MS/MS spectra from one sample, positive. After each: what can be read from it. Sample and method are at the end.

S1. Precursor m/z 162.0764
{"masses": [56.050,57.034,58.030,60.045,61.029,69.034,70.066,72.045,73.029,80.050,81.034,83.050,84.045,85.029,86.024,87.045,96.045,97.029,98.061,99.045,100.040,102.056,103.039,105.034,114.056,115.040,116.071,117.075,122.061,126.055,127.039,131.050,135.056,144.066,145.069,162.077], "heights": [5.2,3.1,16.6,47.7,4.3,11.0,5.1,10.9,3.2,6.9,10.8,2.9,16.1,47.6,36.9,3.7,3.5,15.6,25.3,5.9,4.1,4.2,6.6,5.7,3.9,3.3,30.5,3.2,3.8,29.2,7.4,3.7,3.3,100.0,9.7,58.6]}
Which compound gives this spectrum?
Composition C6H12NO4+; not identified further. (p = 1.00). tR 24.0 min.
Chance of each structure: 2-amino-3,4,5,6-tetrahydroxyhexanal, NC(C=O)C(O)C(O)C(O)CO as [M+H-H2O]+, p=11%; Glucosamine, NC1C(O)OC(CO)C(O)C1O as [M+H-H2O]+, p=5%; 3-amino-2,3-dideoxy-scyllo-inosose, NC1CC(=O)C(O)C(O)C1O as [M+H]+, p=3%; not listed, p=81%
Peak formulas, by exact mass: 56.050 C3H6N+; 58.030 C2H4NO+; 60.045 C2H6NO+; 61.029 C2H5O2+; 69.034 C4H5O+; 70.066 C4H8N+; 72.045 C3H6NO+; 80.050 C5H6N+; 81.034 C5H5O+; 84.045 C4H6NO+; 85.029 C4H5O2+; 86.024 C3H4NO2+; 97.029 C5H5O2+; 98.061 C5H8NO+; 99.045 C5H7O2+; 100.040 C4H6NO2+; 102.056 C4H8NO2+; 103.039 C4H7O3+; 116.071 C5H10NO2+; 126.055 C6H8NO2+; 127.039 C6H7O3+; 144.066 C6H10NO3+; 162.077 precursor

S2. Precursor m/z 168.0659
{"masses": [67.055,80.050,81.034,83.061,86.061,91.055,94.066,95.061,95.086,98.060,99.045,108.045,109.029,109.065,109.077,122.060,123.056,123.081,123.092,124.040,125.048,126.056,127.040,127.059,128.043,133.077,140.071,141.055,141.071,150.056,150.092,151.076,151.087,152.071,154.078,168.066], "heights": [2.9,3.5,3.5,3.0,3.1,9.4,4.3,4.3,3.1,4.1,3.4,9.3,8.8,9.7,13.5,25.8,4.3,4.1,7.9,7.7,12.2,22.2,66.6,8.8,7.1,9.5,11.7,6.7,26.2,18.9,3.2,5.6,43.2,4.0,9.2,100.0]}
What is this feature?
Composition C8H10NO3+; not identified further. (p = 1.00). tR 23.7 min.
Peak formulas, by exact mass: 67.055 C5H7+; 80.050 C5H6N+; 81.034 C5H5O+; 86.061 C4H8NO+; 91.055 C7H7+; 94.066 C6H8N+; 98.060 C5H8NO+; 99.045 C5H7O2+; 108.045 C6H6NO+; 109.029 C6H5O2+; 109.065 C7H9O+; 122.060 C7H8NO+; 124.040 C6H6NO2+; 125.048 C6H7NO2+•; 126.056 C6H8NO2+; 127.040 C6H7O3+; 140.071 C7H10NO2+; 141.055 C7H9O3+; 150.056 C8H8NO2+; 168.066 precursor

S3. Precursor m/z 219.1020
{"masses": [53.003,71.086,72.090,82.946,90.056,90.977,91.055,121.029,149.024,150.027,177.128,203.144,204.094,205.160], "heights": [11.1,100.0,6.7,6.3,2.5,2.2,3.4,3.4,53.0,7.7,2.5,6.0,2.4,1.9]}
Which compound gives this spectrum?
Composition C13H15O3+; not identified further. (p = 1.00). tR 24.0 min.
Peak formulas, by exact mass: 53.003 C3HO+; 71.086 C5H11+; 149.024 C8H5O3+

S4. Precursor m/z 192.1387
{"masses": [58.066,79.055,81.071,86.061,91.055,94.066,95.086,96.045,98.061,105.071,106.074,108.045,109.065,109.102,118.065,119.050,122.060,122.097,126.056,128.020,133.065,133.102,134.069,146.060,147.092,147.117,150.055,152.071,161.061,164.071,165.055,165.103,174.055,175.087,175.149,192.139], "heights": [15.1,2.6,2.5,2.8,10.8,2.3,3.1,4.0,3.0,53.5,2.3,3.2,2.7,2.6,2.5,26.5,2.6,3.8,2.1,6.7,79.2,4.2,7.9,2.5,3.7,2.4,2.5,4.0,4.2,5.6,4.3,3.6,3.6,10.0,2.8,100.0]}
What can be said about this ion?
Composition C12H18NO+; not identified further. (p = 0.99). tR 23.8 min.
Peak formulas, by exact mass: 58.066 C3H8N+; 91.055 C7H7+; 96.045 C5H6NO+; 105.071 C8H9+; 108.045 C6H6NO+; 119.050 C8H7O+; 122.097 C8H12N+; 133.065 C9H9O+; 133.102 C10H13+; 192.139 precursor

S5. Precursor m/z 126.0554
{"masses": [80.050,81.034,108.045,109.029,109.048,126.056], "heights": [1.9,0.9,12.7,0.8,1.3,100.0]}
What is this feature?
Composition C6H8NO2+; not identified further. (p = 1.00). tR 23.8 min.
Peak formulas, by exact mass: 80.050 C5H6N+; 81.034 C5H5O+; 108.045 C6H6NO+; 109.029 C6H5O2+; 126.056 precursor

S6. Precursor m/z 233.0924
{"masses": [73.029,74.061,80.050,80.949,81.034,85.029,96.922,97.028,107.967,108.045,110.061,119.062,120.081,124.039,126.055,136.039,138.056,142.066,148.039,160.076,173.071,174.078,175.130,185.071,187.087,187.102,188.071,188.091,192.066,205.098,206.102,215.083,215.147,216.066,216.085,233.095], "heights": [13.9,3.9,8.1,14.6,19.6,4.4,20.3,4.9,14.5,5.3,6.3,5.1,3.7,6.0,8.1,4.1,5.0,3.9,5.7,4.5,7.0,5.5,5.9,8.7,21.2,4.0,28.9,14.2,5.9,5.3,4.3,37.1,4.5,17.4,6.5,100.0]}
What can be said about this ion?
Composition C12H13N2O3+; not identified further. (p = 0.98). tR 24.0 min.
Peak formulas, by exact mass: 73.029 C3H5O2+; 74.061 C3H8NO+; 80.050 C5H6N+; 81.034 C5H5O+; 85.029 C4H5O2+; 97.028 C5H5O2+; 108.045 C6H6NO+; 110.061 C6H8NO+; 119.062 C7H7N2+; 120.081 C8H10N+; 124.039 C6H6NO2+; 126.055 C6H8NO2+; 136.039 C7H6NO2+; 138.056 C7H8NO2+; 142.066 C10H8N+; 148.039 C8H6NO2+; 160.076 C10H10NO+; 173.071 C10H9N2O+; 187.087 C11H11N2O+; 188.071 C11H10NO2+; 192.066 C10H10NO3+; 205.098 C11H13N2O2+; 215.083 C12H11N2O2+; 216.066 C12H10NO3+; 233.095 precursor

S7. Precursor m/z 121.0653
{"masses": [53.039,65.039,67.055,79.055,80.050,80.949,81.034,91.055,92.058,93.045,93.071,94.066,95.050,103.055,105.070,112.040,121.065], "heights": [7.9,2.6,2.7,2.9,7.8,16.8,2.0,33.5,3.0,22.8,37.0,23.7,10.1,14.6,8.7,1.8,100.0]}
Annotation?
Composition C8H9O+; not identified further. (p = 1.00). tR 23.9 min.
Peak formulas, by exact mass: 53.039 C4H5+; 65.039 C5H5+; 67.055 C5H7+; 79.055 C6H7+; 81.034 C5H5O+; 91.055 C7H7+; 93.071 C7H9+; 95.050 C6H7O+; 103.055 C8H7+; 121.065 precursor

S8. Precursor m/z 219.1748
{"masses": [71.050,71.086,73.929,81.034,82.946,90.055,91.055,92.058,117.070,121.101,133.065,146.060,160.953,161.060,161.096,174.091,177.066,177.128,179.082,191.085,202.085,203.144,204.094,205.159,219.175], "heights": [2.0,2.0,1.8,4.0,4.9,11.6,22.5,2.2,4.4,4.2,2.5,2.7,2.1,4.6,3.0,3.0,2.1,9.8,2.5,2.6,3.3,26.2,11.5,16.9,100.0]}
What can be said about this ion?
Composition C15H23O+; not identified further. (p = 1.00). tR 23.9 min.
Chance of each structure for C15H24O2 [M+H-H2O]+: 3,5-Di-tert-butyl-4-hydroxybenzyl alcohol, CC(C)(C)c1cc(CO)cc(C(C)(C)C)c1O, p=6%; 2,6-di-tert-butyl-4-methoxyphenol, COc1cc(C(C)(C)C)c(O)c(C(C)(C)C)c1, p=5%; not listed, p=89%
Peak formulas, by exact mass: 71.050 C4H7O+; 71.086 C5H11+; 81.034 C5H5O+; 91.055 C7H7+; 117.070 C9H9+; 121.101 C9H13+; 133.065 C9H9O+; 161.096 C11H13O+; 177.128 C12H17O+; 203.144 C14H19O+; 205.159 C14H21O+; 219.175 precursor

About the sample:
Organism or sample type: Cyrtopodium glutiniferum
Mass spectrometer: Q Exactive Plus
Preparation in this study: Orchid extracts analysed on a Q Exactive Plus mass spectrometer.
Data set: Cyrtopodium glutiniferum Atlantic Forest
